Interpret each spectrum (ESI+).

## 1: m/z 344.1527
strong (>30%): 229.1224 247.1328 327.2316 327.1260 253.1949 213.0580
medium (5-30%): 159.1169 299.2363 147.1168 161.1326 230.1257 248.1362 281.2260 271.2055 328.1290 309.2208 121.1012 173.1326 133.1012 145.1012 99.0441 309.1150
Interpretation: C16H26NO5S+; most likely C16H22O5S as [M+NH4]+. No structure assigned. tR 213 s.

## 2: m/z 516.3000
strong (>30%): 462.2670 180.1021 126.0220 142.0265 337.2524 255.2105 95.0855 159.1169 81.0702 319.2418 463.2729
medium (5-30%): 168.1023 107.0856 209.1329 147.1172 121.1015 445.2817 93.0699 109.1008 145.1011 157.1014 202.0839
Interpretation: [M+H]+ of C26H45NO7S. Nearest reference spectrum Taurocholic acid, CC(CCC(=O)NCCS(=O)(=O)O)C1CCC2C3C(O)CC4CC(O)CCC4(C)C3CC(O)C12C; the fit is partial, so an isomer is as likely. Class: Lipids and lipid-like molecules > Steroids and steroid derivatives. tR 214 s.

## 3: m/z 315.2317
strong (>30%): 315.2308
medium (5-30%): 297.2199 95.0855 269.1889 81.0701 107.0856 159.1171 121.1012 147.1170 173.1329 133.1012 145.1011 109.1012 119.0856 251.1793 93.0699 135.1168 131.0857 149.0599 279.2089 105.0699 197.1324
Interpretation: The ion is C21H31O2+. tR 224 s.

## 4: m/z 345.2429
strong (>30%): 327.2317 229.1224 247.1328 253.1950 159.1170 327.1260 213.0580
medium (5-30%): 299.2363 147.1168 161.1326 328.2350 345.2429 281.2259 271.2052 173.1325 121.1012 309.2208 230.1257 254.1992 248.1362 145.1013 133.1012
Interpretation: The ion is C22H33O3+. tR 213 s.

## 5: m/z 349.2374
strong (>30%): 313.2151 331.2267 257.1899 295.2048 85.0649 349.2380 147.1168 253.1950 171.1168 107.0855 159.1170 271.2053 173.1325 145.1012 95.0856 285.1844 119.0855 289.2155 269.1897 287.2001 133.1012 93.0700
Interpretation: C21H33O4+; most likely C21H32O4 as [M+H]+. No structure assigned. Class: Steroids and steroid derivatives. tR 220 s.
Possible structures for C21H32O4 [M+H]+ (probability): CC(=O)C1(O)CCC2C3CCC4CC(O)CCC4(C)C3C(=O)CC21C, p=0.18; Alfadolone, CC12CC(=O)C3C(CCC4CC(O)CCC43C)C1CCC2C(=O)CO, p=0.15; CC(=O)C1CCC2(O)C1(C)CCC1C34CCC(O)CC3CCC12OC4, p=0.08; CC(=O)C1CCC2C3CC(=O)C4CC(O)C(O)CC4(C)C3CCC12C, p=0.07; CC(=O)C1(O)CCC2C3CC(=O)C4CC(O)CCC4(C)C3CCC21C, p=0.05; not listed, p=0.47

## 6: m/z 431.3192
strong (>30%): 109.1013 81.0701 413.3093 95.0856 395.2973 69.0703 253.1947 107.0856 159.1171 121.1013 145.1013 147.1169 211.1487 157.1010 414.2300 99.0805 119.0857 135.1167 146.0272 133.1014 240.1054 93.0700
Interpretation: The ion is C27H43O4+. Class: Steroids and steroid derivatives. tR 213 s.

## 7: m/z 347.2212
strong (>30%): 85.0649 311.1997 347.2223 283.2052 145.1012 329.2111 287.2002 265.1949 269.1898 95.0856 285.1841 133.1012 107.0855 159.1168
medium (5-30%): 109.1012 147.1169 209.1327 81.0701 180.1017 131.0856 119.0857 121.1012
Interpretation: C21H31O4+; most likely C21H30O4 as [M+H]+. No structure assigned. tR 225 s.

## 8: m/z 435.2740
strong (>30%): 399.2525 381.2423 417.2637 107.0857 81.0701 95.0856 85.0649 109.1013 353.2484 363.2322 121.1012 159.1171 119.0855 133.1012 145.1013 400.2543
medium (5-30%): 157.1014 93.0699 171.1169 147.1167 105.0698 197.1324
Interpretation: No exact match. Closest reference: cholic acid, CC(CCC(=O)O)C1CCC2C3C(O)CC4CC(O)CCC4(C)C3CC(O)C12C ([M+H-H2O]+ 391.2843), shifted by +43.9898 (+CO2). That gives C25H39O6+. Treat the relationship as a lead only. tR 215 s.

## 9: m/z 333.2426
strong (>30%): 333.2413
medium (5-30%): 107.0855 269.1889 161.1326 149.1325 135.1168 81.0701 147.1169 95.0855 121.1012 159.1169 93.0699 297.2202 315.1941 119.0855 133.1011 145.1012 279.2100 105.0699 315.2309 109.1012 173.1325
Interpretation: C21H33O3+; most likely C21H32O3 as [M+H]+. No structure assigned. Class: Steroids and steroid derivatives. tR 218 s.
Possible structures for C21H32O3 [M+H]+ (probability): CC12CCC3C(CCC4CC(O)CCC43C)C1CC=C2C(=O)CO (in silico), p=0.10; Alfaxalone, CC(=O)C1CCC2C3CCC4CC(O)CCC4(C)C3C(=O)CC12C, p=0.07; CC(=O)C1=CC(O)C2C3CCC4CC(O)CCC4(C)C3CCC12C, p=0.06; CC(=O)C1CC2C3CCC4CC(O)CCC4(C)C3CCC2(C)C1=O, p=0.04; CC(=O)C12OC1CC1C3CCC4CC(O)CCC4(C)C3CCC12C, p=0.03; not listed, p=0.70

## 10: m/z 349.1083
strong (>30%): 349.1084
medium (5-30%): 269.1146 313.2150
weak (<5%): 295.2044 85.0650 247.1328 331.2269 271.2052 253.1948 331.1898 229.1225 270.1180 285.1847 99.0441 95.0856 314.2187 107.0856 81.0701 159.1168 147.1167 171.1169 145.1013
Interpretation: Main product ions: 269.1146 C15H18NaO3+, 247.1328 C15H19O3+, 85.0650 C5H9O+. C16H22NaO5S+; most likely C16H22O5S as [M+Na]+. No structure assigned. tR 213 s.

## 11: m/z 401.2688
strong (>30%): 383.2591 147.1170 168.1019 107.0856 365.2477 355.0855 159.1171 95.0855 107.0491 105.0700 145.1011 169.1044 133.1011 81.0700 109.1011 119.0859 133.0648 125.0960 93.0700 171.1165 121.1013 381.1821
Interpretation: The ion is C25H37O4+. tR 220 s.
Possible structures for C25H36O4 [M+H]+ (probability): Ophiobolin A, CC(C)=CC1CC(C)C2(CCC3(C)CC4C(C(=O)CC4(C)O)C(C=O)=CCC32)O1, p=0.15; not listed, p=0.85

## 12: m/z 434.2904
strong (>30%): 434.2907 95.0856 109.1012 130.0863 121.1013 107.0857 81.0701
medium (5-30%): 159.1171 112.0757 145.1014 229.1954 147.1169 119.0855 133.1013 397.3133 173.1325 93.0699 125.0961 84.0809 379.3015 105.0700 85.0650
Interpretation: Fragment formulas: 130.0863 C6H12NO2+, 121.1013 C9H13+, 109.1012 C8H13+, 107.0857 C8H11+, 95.0856 C7H11+, 81.0701 C6H9+. The ion is C25H40NO5+. tR 224 s.

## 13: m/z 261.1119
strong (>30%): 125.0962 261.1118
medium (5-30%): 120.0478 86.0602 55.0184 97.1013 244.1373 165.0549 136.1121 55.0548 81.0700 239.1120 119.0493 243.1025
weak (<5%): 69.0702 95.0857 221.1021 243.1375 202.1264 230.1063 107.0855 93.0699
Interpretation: The ion is C15H17O4+. tR 217 s.

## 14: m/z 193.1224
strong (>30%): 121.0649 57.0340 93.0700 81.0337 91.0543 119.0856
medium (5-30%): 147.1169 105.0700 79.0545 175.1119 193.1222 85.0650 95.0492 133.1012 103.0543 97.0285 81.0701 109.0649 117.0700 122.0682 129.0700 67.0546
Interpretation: The ion is C12H17O2+. tR 218 s.

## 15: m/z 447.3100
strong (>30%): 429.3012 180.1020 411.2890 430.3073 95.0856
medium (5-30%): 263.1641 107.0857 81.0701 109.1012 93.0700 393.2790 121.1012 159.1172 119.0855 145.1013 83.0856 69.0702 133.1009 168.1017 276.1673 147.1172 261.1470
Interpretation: The ion is C27H43O5+. tR 218 s.

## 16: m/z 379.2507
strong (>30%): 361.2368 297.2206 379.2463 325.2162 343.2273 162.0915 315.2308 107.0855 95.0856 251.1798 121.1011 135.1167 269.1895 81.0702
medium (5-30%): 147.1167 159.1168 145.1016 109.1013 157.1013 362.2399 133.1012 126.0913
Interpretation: Fragment formulas: 361.2368 C22H33O4+, 343.2273 C22H31O3+, 325.2162 C22H29O2+, 315.2308 C21H31O2+, 297.2206 C21H29O+, 107.0855 C8H11+. C22H35O5+; most likely C22H34O5 as [M+H]+. No structure assigned. Class: Steroids and steroid derivatives. tR 224 s.

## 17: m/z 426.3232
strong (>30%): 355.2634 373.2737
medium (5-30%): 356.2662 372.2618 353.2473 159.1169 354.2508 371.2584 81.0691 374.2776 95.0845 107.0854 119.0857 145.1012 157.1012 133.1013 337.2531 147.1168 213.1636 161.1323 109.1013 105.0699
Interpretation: The ion is C24H44NO5+. Class: Steroids and steroid derivatives. tR 221 s.

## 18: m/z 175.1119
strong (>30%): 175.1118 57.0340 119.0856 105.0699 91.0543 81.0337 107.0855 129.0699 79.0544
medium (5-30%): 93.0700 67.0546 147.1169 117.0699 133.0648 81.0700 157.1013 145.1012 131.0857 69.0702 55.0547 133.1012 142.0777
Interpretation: The ion is C12H15O+. Co-elutes with scan 14, which gives this ion as a fragment: possibly formed in the source. tR 218 s.

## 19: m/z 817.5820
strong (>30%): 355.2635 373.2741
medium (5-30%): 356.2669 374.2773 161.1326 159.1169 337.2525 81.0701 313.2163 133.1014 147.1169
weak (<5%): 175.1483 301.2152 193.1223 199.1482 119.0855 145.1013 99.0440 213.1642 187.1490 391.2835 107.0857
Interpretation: The ion is C48H81O10+. Class: Steroids and steroid derivatives. tR 223 s.
Possible structures for C24H40O5 [2M+H]+ (probability): cholic acid, CC(CCC(=O)O)C1CCC2C3C(O)CC4CC(O)CCC4(C)C3CC(O)C12C, p=0.30; not listed, p=0.70

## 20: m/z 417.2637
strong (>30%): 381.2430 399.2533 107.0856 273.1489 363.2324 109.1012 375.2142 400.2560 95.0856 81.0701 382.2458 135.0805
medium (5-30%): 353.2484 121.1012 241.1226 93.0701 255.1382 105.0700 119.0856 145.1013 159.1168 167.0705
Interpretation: The ion is C25H37O5+. tR 216 s.

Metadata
Organism: Rattus norvegicus
Instrument: Q Exactive
Preparation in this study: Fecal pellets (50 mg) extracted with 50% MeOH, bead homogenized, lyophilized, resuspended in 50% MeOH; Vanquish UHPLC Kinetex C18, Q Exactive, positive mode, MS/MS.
This injection: material: feces
Data set: ONR RatStudy
